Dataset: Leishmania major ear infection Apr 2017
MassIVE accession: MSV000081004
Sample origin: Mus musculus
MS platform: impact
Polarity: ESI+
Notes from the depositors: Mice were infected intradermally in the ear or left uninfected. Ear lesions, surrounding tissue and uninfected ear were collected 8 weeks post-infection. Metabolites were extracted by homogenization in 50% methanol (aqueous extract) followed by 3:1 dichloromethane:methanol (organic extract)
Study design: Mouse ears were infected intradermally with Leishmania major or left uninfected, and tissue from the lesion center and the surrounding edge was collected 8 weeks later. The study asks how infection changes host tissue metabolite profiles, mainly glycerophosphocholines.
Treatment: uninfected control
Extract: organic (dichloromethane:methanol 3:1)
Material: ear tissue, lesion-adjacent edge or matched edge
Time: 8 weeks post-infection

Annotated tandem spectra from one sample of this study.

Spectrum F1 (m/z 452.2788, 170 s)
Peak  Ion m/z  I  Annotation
1  311.260  100  C19H35O3+ loss of C2H8NO4P
2  452.279  28  C21H43NO7P+ (precursor)
3  98.991  19
4  280.270  18
5  312.263  18
6  83.093  12
7  95.094  10
8  172.955  10
9  81.078  9
10  119.092  9
11  104.114  8
12  86.101  7
13  190.968  7
14  447.193  7
15  79.062  7
16  237.223  6  C16H29O+
17  216.068  5
18  210.977  5
lysophosphatidylethanolamine; LPE 16:1; C21H42NO7P; [M+H]+. The chain is known only by its carbons and double bonds.

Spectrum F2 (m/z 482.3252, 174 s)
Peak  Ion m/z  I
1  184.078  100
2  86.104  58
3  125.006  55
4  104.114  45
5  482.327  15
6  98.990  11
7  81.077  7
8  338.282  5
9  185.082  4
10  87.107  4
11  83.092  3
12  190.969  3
No annotation.

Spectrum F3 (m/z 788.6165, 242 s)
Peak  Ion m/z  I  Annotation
1  184.078  100  C12H10NO+
2  86.104  21
3  125.005  17
4  185.081  6
C44H87NO8P+; most likely C44H86NO8P as [M+H]+. No structure assigned.
